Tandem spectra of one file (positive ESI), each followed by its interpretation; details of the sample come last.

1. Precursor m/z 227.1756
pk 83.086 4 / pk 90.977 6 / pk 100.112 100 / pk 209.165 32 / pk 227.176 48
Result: Ion formula C12H23N2O2+; adduct and structure open. Estimated probability 1.00. Observed at 0.5 min.
Fragment ions: 83.086 = C6H11+ | 100.112 = C6H14N+ | 209.165 = C12H21N2O+ (H2O lost) | 227.176 = C12H23N2O2+ (precursor)

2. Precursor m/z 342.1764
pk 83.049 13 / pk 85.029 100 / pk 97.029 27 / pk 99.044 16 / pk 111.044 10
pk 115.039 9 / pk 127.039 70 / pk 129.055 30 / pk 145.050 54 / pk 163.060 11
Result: C13H28NO9+; most likely C13H24O9 as [M+NH4]+. No structure assigned. Estimated probability 0.91. Observed at 0.7 min.
Fragment ions: 83.049 = C5H7O+ | 85.029 = C4H5O2+ | 97.029 = C5H5O2+ | 99.044 = C5H7O2+ | 111.044 = C6H7O2+ | 115.039 = C5H7O3+ | 127.039 = C6H7O3+ | 129.055 = C6H9O3+ | 145.050 = C6H9O4+ | 163.060 = C6H11O5+

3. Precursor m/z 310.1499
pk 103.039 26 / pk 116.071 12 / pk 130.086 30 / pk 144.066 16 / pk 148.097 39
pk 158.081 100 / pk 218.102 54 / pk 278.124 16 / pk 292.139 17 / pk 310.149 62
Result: Ion formula C12H24NO8+; adduct and structure open. Estimated probability 0.97. Observed at 0.8 min.
Fragment ions: 103.039 = C4H7O3+ | 116.071 = C5H10NO2+ | 130.086 = C6H12NO2+ | 144.066 = C6H10NO3+ | 148.097 = C6H14NO3+ | 158.081 = C7H12NO3+ | 218.102 = C9H16NO5+ (C3H8O3 lost) | 278.124 = C11H20NO7+ (CH4O lost) | 292.139 = C12H22NO7+ (H2O lost) | 310.149 = C12H24NO8+ (precursor)

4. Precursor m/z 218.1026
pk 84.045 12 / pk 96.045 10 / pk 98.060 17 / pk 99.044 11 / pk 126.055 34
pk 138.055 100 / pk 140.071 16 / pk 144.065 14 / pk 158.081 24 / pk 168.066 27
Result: Ion formula C9H16NO5+; adduct and structure open. Estimated probability 1.00. Observed at 0.9 min.
Fragment ions: 84.045 = C4H6NO+ | 96.045 = C5H6NO+ | 98.060 = C5H8NO+ | 99.044 = C5H7O2+ | 126.055 = C6H8NO2+ (C3H8O3 lost) | 138.055 = C7H8NO2+ (C2H8O3 lost) | 140.071 = C7H10NO2+ (C2H6O3 lost) | 144.065 = C6H10NO3+ (C3H6O2 lost) | 158.081 = C7H12NO3+ (C2H4O2 lost) | 168.066 = C8H10NO3+ (CH6O2 lost)

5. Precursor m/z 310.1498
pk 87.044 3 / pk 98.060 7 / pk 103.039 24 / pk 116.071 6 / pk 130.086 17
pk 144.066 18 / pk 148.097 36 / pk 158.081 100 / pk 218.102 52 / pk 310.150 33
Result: C12H24NO8+; most likely C12H23NO8 as [M+H]+. No structure assigned. Estimated probability 0.92. Observed at 1.0 min.
Fragment ions: 98.060 = C5H8NO+ | 103.039 = C4H7O3+ | 116.071 = C5H10NO2+ | 130.086 = C6H12NO2+ | 144.066 = C6H10NO3+ | 148.097 = C6H14NO3+ | 158.081 = C7H12NO3+ | 218.102 = C9H16NO5+ (C3H8O3 lost) | 310.150 = C12H24NO8+ (precursor)
Possible structures for C12H23NO8 [M+H]+ (probability): COC1OC(CC2(CO)NCC(O)C2O)C(O)C(O)C1O: 0.07 | COC1OC(CN2CC(O)C(O)C2CO)C(O)C(O)C1O: 0.05 | not listed: 0.88

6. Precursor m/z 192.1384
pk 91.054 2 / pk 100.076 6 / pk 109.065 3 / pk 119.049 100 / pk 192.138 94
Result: Ion formula C12H18NO+; adduct and structure open. Likely class: Benzene and substituted derivatives. Estimated probability 1.00. Observed at 1.0 min.
Fragment ions: 100.076 = C5H10NO+ (C7H8 lost) | 119.049 = C8H7O+ (C4H11N lost) | 192.138 = C12H18NO+ (precursor)

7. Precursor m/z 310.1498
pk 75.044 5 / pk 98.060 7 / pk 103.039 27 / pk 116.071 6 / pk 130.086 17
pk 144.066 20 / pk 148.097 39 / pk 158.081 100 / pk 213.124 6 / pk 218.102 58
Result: C12H24NO8+; most likely C12H23NO8 as [M+H]+. No structure assigned. Estimated probability 0.92. Observed at 1.0 min.
Fragment ions: 75.044 = C3H7O2+ | 98.060 = C5H8NO+ | 103.039 = C4H7O3+ | 116.071 = C5H10NO2+ | 130.086 = C6H12NO2+ | 144.066 = C6H10NO3+ | 148.097 = C6H14NO3+ | 158.081 = C7H12NO3+ | 218.102 = C9H16NO5+ (C3H8O3 lost)
Possible structures for C12H23NO8 [M+H]+ (probability): COC1OC(CC2(CO)NCC(O)C2O)C(O)C(O)C1O: 0.07 | COC1OC(CN2CC(O)C(O)C2CO)C(O)C(O)C1O: 0.05 | not listed: 0.88

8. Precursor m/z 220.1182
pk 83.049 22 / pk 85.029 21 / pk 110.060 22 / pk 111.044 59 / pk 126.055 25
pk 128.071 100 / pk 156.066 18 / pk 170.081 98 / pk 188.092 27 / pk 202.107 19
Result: C9H18NO5+; most likely C9H17NO5 as [M+H]+. No structure assigned. Estimated probability 0.99. Observed at 1.0 min.
Fragment ions: 83.049 = C5H7O+ | 85.029 = C4H5O2+ | 110.060 = C6H8NO+ | 111.044 = C6H7O2+ | 126.055 = C6H8NO2+ (C3H10O3 lost) | 128.071 = C6H10NO2+ (C3H8O3 lost) | 156.066 = C7H10NO3+ (C2H8O2 lost) | 170.081 = C8H12NO3+ (CH6O2 lost) | 188.092 = C8H14NO4+ (CH4O lost) | 202.107 = C9H16NO4+ (H2O lost)

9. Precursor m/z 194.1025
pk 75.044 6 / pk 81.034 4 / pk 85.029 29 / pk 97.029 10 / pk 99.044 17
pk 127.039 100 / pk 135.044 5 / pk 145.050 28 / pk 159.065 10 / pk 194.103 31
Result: C7H16NO5+; most likely C7H12O5 as [M+NH4]+. No structure assigned. Estimated probability 0.96. Observed at 1.1 min.
Fragment ions: 75.044 = C3H7O2+ | 85.029 = C4H5O2+ | 97.029 = C5H5O2+ (C2H11NO3 lost) | 99.044 = C5H7O2+ (C2H9NO3 lost) | 127.039 = C6H7O3+ (CH9NO2 lost) | 145.050 = C6H9O4+ (CH7NO lost) | 159.065 = C7H11O4+ (H2O + NH3 lost) | 194.103 = C7H16NO5+ (precursor)

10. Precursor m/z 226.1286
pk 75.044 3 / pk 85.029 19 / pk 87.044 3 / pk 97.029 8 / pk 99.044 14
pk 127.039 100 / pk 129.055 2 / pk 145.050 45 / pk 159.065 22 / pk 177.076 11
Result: C8H20NO6+; most likely C8H16O6 as [M+NH4]+. No structure assigned. Estimated probability 0.98. Observed at 1.1 min.
Fragment ions: 85.029 = C4H5O2+ | 97.029 = C5H5O2+ | 99.044 = C5H7O2+ | 127.039 = C6H7O3+ (C2H13NO3 lost) | 145.050 = C6H9O4+ (C2H11NO2 lost) | 159.065 = C7H11O4+ (CH9NO2 lost) | 177.076 = C7H13O5+ (CH7NO lost)

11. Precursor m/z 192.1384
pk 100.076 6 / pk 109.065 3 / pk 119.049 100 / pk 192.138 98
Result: Ion formula C12H18NO+; adduct and structure open. Estimated probability 1.00. Observed at 1.1 min.
Fragment ions: 100.076 = C5H10NO+ (C7H8 lost) | 119.049 = C8H7O+ (C4H11N lost) | 192.138 = C12H18NO+ (precursor)

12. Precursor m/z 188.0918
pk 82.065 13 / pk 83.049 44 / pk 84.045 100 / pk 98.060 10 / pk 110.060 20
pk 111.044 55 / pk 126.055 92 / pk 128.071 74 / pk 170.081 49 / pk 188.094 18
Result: Ion formula C8H14NO4+; adduct and structure open. Estimated probability 1.00. Observed at 1.1 min.
Fragment ions: 82.065 = C5H8N+ | 83.049 = C5H7O+ | 84.045 = C4H6NO+ | 98.060 = C5H8NO+ (C3H6O3 lost) | 110.060 = C6H8NO+ (C2H6O3 lost) | 111.044 = C6H7O2+ (C2H7NO2 lost) | 126.055 = C6H8NO2+ (C2H6O2 lost) | 128.071 = C6H10NO2+ (C2H4O2 lost) | 170.081 = C8H12NO3+ (H2O lost) | 188.094 = C8H14NO4+ (precursor)

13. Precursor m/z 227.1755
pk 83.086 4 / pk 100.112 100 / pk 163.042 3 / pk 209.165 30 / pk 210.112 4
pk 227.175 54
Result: Ion formula C12H23N2O2+; adduct and structure open. Estimated probability 1.00. Observed at 1.2 min.
Fragment ions: 100.112 = C6H14N+ | 209.165 = C12H21N2O+ (H2O lost) | 227.175 = C12H23N2O2+ (precursor)

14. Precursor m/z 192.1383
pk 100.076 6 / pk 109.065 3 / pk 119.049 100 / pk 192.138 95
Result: Ion formula C12H18NO+; adduct and structure open. Likely class: Benzene and substituted derivatives. Estimated probability 1.00. Observed at 1.2 min.
Fragment ions: 100.076 = C5H10NO+ (C7H8 lost) | 119.049 = C8H7O+ (C4H11N lost) | 192.138 = C12H18NO+ (precursor)

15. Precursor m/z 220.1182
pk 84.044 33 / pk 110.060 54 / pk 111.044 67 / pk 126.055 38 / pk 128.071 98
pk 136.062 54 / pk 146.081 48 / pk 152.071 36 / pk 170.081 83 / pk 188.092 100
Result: C9H18NO5+; most likely C9H17NO5 as [M+H]+. No structure assigned. Estimated probability 0.97. Observed at 1.2 min.
Fragment ions: 84.044 = C4H6NO+ | 110.060 = C6H8NO+ | 111.044 = C6H7O2+ | 126.055 = C6H8NO2+ (C3H10O3 lost) | 128.071 = C6H10NO2+ (C3H8O3 lost) | 146.081 = C6H12NO3+ (C3H6O2 lost) | 152.071 = C8H10NO2+ (CH8O3 lost) | 170.081 = C8H12NO3+ (CH6O2 lost) | 188.092 = C8H14NO4+ (CH4O lost)

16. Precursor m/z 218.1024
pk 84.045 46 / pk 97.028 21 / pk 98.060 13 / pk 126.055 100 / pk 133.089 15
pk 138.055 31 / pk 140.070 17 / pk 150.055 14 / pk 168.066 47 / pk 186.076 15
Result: Ion formula C9H16NO5+; adduct and structure open. Estimated probability 1.00. Observed at 1.2 min.
Fragment ions: 84.045 = C4H6NO+ | 97.028 = C5H5O2+ | 98.060 = C5H8NO+ | 126.055 = C6H8NO2+ (C3H8O3 lost) | 138.055 = C7H8NO2+ (C2H8O3 lost) | 140.070 = C7H10NO2+ (C2H6O3 lost) | 150.055 = C8H8NO2+ (CH8O3 lost) | 168.066 = C8H10NO3+ (CH6O2 lost) | 186.076 = C8H12NO4+ (CH4O lost)

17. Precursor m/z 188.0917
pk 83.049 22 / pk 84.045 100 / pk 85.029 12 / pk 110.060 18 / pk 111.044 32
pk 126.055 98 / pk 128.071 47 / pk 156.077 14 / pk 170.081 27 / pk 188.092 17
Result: Ion formula C8H14NO4+; adduct and structure open. Possibly formed in the source. Estimated probability 1.00. Observed at 1.3 min.
Fragment ions: 83.049 = C5H7O+ | 84.045 = C4H6NO+ | 85.029 = C4H5O2+ | 110.060 = C6H8NO+ (C2H6O3 lost) | 111.044 = C6H7O2+ (C2H7NO2 lost) | 126.055 = C6H8NO2+ (C2H6O2 lost) | 128.071 = C6H10NO2+ (C2H4O2 lost) | 170.081 = C8H12NO3+ (H2O lost) | 188.092 = C8H14NO4+ (precursor)

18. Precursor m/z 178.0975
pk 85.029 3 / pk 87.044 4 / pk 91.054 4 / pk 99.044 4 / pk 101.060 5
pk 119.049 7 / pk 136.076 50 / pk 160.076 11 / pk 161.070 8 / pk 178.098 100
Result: Ion formula C9H12N3O+; adduct and structure open. Estimated probability 0.99. Observed at 1.3 min.
Fragment ions: 91.054 = C7H7+ (C2H5N3O lost) | 119.049 = C8H7O+ (CH5N3 lost) | 136.076 = C8H10NO+ (CH2N2 lost) | 161.070 = C9H9N2O+ (NH3 lost) | 178.098 = C9H12N3O+ (precursor)

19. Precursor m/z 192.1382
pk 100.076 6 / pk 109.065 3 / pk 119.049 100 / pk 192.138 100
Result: Ion formula C12H18NO+; adduct and structure open. Estimated probability 1.00. Observed at 1.3 min.
Fragment ions: 100.076 = C5H10NO+ (C7H8 lost) | 119.049 = C8H7O+ (C4H11N lost) | 192.138 = C12H18NO+ (precursor)

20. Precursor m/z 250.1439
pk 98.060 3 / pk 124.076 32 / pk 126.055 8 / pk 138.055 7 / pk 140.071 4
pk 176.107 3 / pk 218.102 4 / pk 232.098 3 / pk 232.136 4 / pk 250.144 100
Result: Ion formula C14H20NO3+; adduct and structure open. Estimated probability 1.00. Observed at 1.3 min.
Fragment ions: 98.060 = C5H8NO+ | 124.076 = C7H10NO+ | 126.055 = C6H8NO2+ | 138.055 = C7H8NO2+ | 140.071 = C7H10NO2+ | 176.107 = C11H14NO+ (C3H6O2 lost) | 250.144 = C14H20NO3+ (precursor)

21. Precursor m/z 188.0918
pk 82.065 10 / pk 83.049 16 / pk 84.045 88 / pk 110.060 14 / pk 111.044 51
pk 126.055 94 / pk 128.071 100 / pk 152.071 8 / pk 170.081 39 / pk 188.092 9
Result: Ion formula C8H14NO4+; adduct and structure open. Possibly formed in the source. Estimated probability 1.00. Observed at 1.4 min.
Fragment ions: 82.065 = C5H8N+ | 83.049 = C5H7O+ | 84.045 = C4H6NO+ | 110.060 = C6H8NO+ (C2H6O3 lost) | 111.044 = C6H7O2+ (C2H7NO2 lost) | 126.055 = C6H8NO2+ (C2H6O2 lost) | 128.071 = C6H10NO2+ (C2H4O2 lost) | 152.071 = C8H10NO2+ (2 H2O lost) | 170.081 = C8H12NO3+ (H2O lost) | 188.092 = C8H14NO4+ (precursor)

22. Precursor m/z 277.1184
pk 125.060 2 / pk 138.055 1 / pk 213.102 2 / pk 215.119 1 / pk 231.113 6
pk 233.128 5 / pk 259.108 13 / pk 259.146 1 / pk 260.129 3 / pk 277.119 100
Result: Ion formula C14H17N2O4+; adduct and structure open. Estimated probability 0.96. Observed at 1.5 min.
Fragment ions: 125.060 = C7H9O2+ | 138.055 = C7H8NO2+ | 213.102 = C13H13N2O+ (CH2O2 + H2O lost) | 215.119 = C13H15N2O+ (CH2O3 lost) | 231.113 = C13H15N2O2+ (CH2O2 lost) | 233.128 = C13H17N2O2+ (CO2 lost) | 259.108 = C14H15N2O3+ (H2O lost) | 277.119 = C14H17N2O4+ (precursor)

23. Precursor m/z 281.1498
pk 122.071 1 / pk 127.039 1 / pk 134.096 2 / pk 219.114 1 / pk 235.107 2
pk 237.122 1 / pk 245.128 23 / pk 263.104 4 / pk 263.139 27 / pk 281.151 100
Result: Ion formula C14H21N2O4+; adduct and structure open. Estimated probability 0.99. Observed at 1.5 min.
Fragment ions: 127.039 = C6H7O3+ | 134.096 = C9H12N+ | 219.114 = C12H15N2O2+ (C2H6O2 lost) | 235.107 = C12H15N2O3+ (C2H6O lost) | 245.128 = C14H17N2O2+ (2 H2O lost) | 263.139 = C14H19N2O3+ (H2O lost) | 281.151 = C14H21N2O4+ (precursor)
Possible structures for C14H20N2O4 [M+H]+ (probability): NCCCC(NC(Cc1ccccc1)C(=O)O)C(=O)O: 0.16 | 2,5-bis(propylamino)terephthalic acid, CCCNc1cc(C(=O)O)c(NCCC)cc1C(=O)O: 0.09 | not listed: 0.75

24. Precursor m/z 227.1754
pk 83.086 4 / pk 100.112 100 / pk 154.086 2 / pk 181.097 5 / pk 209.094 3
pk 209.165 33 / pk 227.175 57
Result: Ion formula C12H23N2O2+; adduct and structure open. Estimated probability 1.00. Observed at 1.5 min.
Fragment ions: 83.086 = C6H11+ | 100.112 = C6H14N+ | 209.165 = C12H21N2O+ (H2O lost) | 227.175 = C12H23N2O2+ (precursor)

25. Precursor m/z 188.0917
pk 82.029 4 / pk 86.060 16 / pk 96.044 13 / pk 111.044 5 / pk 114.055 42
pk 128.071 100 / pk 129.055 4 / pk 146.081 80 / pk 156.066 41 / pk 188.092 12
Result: Ion formula C8H14NO4+; adduct and structure open. Estimated probability 1.00. Observed at 1.5 min.
Fragment ions: 86.060 = C4H8NO+ | 96.044 = C5H6NO+ (C3H8O3 lost) | 111.044 = C6H7O2+ (C2H7NO2 lost) | 114.055 = C5H8NO2+ (C3H6O2 lost) | 128.071 = C6H10NO2+ (C2H4O2 lost) | 146.081 = C6H12NO3+ (C2H2O lost) | 156.066 = C7H10NO3+ (CH4O lost) | 188.092 = C8H14NO4+ (precursor)

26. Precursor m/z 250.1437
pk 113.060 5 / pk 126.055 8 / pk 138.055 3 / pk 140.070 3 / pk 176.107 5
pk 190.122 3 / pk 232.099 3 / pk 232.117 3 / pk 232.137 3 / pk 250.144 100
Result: Ion formula C14H20NO3+; adduct and structure open. Estimated probability 0.99. Observed at 1.6 min.
Fragment ions: 113.060 = C6H9O2+ | 126.055 = C6H8NO2+ | 138.055 = C7H8NO2+ | 140.070 = C7H10NO2+ | 176.107 = C11H14NO+ (C3H6O2 lost) | 190.122 = C12H16NO+ (C2H4O2 lost) | 250.144 = C14H20NO3+ (precursor)

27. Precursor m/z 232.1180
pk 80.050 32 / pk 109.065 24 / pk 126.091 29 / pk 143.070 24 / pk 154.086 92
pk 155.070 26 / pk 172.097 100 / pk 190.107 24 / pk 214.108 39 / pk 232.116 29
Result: Ion formula C10H18NO5+; adduct and structure open. Estimated probability 1.00. Observed at 1.6 min.
Fragment ions: 80.050 = C5H6N+ | 109.065 = C7H9O+ | 126.091 = C7H12NO+ | 143.070 = C7H11O3+ (C3H7NO2 lost) | 154.086 = C8H12NO2+ (C2H6O3 lost) | 155.070 = C8H11O3+ (C2H7NO2 lost) | 172.097 = C8H14NO3+ (C2H4O2 lost) | 190.107 = C8H16NO4+ (C2H2O lost) | 214.108 = C10H16NO4+ (H2O lost) | 232.116 = C10H18NO5+ (precursor)

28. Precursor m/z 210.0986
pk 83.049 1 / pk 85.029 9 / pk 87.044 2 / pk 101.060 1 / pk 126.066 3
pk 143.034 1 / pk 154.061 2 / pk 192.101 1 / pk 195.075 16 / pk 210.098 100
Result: C8H12N5O2+; most likely C8H11N5O2 as [M+H]+. No structure assigned. Estimated probability 0.90. Observed at 1.6 min.
Fragment ions: 83.049 = C5H7O+ | 85.029 = C4H5O2+ | 87.044 = C4H7O2+ | 101.060 = C5H9O2+ | 126.066 = C5H8N3O+ (C3H4N2O lost) | 154.061 = C6H8N3O2+ (C2H4N2 lost) | 195.075 = C7H9N5O2+• | 210.098 = C8H12N5O2+ (precursor)

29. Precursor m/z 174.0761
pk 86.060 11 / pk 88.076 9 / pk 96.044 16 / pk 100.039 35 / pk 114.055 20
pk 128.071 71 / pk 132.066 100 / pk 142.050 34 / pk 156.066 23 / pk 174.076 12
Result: Ion formula C7H12NO4+; adduct and structure open. Estimated probability 1.00. Observed at 1.7 min.
Fragment ions: 86.060 = C4H8NO+ (C3H4O3 lost) | 88.076 = C4H10NO+ (C3H2O3 lost) | 96.044 = C5H6NO+ (C2H6O3 lost) | 100.039 = C4H6NO2+ (C3H6O2 lost) | 114.055 = C5H8NO2+ (C2H4O2 lost) | 128.071 = C6H10NO2+ (CH2O2 lost) | 132.066 = C5H10NO3+ (C2H2O lost) | 142.050 = C6H8NO3+ (CH4O lost) | 156.066 = C7H10NO3+ (H2O lost) | 174.076 = C7H12NO4+ (precursor)

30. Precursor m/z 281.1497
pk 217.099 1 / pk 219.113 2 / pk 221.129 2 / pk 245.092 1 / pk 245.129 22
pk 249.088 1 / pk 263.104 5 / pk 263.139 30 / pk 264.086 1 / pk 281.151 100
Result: Ion formula C14H21N2O4+; adduct and structure open. Estimated probability 0.99. Observed at 1.7 min.
Fragment ions: 219.113 = C12H15N2O2+ (C2H6O2 lost) | 221.129 = C12H17N2O2+ (C2H4O2 lost) | 245.129 = C14H17N2O2+ (2 H2O lost) | 263.139 = C14H19N2O3+ (H2O lost) | 281.151 = C14H21N2O4+ (precursor)
Possible structures for C14H20N2O4 [M+H]+ (probability): NCCCC(NC(Cc1ccccc1)C(=O)O)C(=O)O: 0.16 | 2,5-bis(propylamino)terephthalic acid, CCCNc1cc(C(=O)O)c(NCCC)cc1C(=O)O: 0.09 | not listed: 0.75

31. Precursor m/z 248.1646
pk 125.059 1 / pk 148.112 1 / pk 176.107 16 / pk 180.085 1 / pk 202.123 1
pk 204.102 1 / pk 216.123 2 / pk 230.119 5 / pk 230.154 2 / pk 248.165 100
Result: Ion formula C15H22NO2+; adduct and structure open. Estimated probability 0.99. Observed at 1.8 min.
Fragment ions: 125.059 = C7H9O2+ | 148.112 = C10H14N+ | 176.107 = C11H14NO+ (C4H8O lost) | 202.123 = C13H16NO+ (C2H6O lost) | 204.102 = C12H14NO2+ (C3H8 lost) | 230.154 = C15H20NO+ (H2O lost) | 248.165 = C15H22NO2+ (precursor)

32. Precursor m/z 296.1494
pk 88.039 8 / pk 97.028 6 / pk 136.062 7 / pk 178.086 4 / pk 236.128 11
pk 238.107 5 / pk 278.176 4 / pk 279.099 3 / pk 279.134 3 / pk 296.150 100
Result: Ion formula C15H22NO5+; adduct and structure open. Estimated probability 0.99. Observed at 1.8 min.
Fragment ions: 88.039 = C3H6NO2+ | 97.028 = C5H5O2+ | 178.086 = C10H12NO2+ | 236.128 = C13H18NO3+ (C2H4O2 lost) | 238.107 = C12H16NO4+ (C3H6O lost) | 296.150 = C15H22NO5+ (precursor)

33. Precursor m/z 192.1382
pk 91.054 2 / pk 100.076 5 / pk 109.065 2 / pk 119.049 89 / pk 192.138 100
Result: Ion formula C12H18NO+; adduct and structure open. Likely class: Benzene and substituted derivatives. Estimated probability 1.00. Observed at 1.8 min.
Fragment ions: 100.076 = C5H10NO+ (C7H8 lost) | 119.049 = C8H7O+ (C4H11N lost) | 192.138 = C12H18NO+ (precursor)

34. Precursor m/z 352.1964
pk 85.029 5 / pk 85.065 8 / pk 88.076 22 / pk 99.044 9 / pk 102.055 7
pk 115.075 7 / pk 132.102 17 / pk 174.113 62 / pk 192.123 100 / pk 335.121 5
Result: C15H30NO8+; most likely C15H29NO8 as [M+H]+. No structure assigned. Likely class: Organooxygen compounds. Estimated probability 0.97. Observed at 1.8 min.
Fragment ions: 85.029 = C4H5O2+ | 85.065 = C5H9O+ | 88.076 = C4H10NO+ | 99.044 = C5H7O2+ | 102.055 = C4H8NO2+ | 115.075 = C6H11O2+ | 132.102 = C6H14NO2+ | 174.113 = C8H16NO3+ | 192.123 = C8H18NO4+

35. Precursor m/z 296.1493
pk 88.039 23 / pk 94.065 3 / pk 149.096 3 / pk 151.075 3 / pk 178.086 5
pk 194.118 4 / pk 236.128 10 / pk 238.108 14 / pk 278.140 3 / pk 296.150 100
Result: C15H22NO5+; most likely C15H21NO5 as [M+H]+. No structure assigned. Estimated probability 0.72. Observed at 1.9 min.
Fragment ions: 88.039 = C3H6NO2+ | 94.065 = C6H8N+ | 149.096 = C10H13O+ | 151.075 = C9H11O2+ | 178.086 = C10H12NO2+ | 194.118 = C11H16NO2+ | 236.128 = C13H18NO3+ (C2H4O2 lost) | 238.108 = C12H16NO4+ (C3H6O lost) | 296.150 = C15H22NO5+ (precursor)

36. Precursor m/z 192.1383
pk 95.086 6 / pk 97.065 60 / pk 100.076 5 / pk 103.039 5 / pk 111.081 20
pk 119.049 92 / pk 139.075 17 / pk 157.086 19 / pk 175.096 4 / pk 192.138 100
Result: Ion formula C12H18NO+; adduct and structure open. Likely class: Benzene and substituted derivatives. Estimated probability 1.00. Observed at 1.9 min.
Fragment ions: 95.086 = C7H11+ (C5H7NO lost) | 97.065 = C6H9O+ (C6H9N lost) | 100.076 = C5H10NO+ (C7H8 lost) | 111.081 = C7H11O+ (C5H7N lost) | 119.049 = C8H7O+ (C4H11N lost) | 192.138 = C12H18NO+ (precursor)

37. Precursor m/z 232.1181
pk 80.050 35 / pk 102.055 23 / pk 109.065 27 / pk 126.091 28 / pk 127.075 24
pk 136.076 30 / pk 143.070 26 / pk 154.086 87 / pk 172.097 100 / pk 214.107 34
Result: Ion formula C10H18NO5+; adduct and structure open. Estimated probability 1.00. Observed at 1.9 min.
Fragment ions: 80.050 = C5H6N+ | 102.055 = C4H8NO2+ | 109.065 = C7H9O+ | 126.091 = C7H12NO+ | 127.075 = C7H11O2+ | 136.076 = C8H10NO+ (C2H8O4 lost) | 143.070 = C7H11O3+ (C3H7NO2 lost) | 154.086 = C8H12NO2+ (C2H6O3 lost) | 172.097 = C8H14NO3+ (C2H4O2 lost) | 214.107 = C10H16NO4+ (H2O lost)

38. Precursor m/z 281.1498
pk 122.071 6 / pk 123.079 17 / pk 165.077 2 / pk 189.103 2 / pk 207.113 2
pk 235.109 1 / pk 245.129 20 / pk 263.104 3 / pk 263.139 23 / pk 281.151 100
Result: Ion formula C14H21N2O4+; adduct and structure open. Estimated probability 1.00. Observed at 1.9 min.
Fragment ions: 189.103 = C11H13N2O+ (C3H8O3 lost) | 207.113 = C11H15N2O2+ (C3H6O2 lost) | 235.109 = C12H15N2O3+ (C2H6O lost) | 245.129 = C14H17N2O2+ (2 H2O lost) | 263.139 = C14H19N2O3+ (H2O lost) | 281.151 = C14H21N2O4+ (precursor)

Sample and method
MS platform: Q Exactive
Study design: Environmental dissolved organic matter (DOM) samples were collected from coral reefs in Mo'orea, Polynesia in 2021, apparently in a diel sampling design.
Run type: standard
Material: DOM standard
Project: Moorea2021 Diel PearlJam Recharge
Tags: Coral reefs, DOM
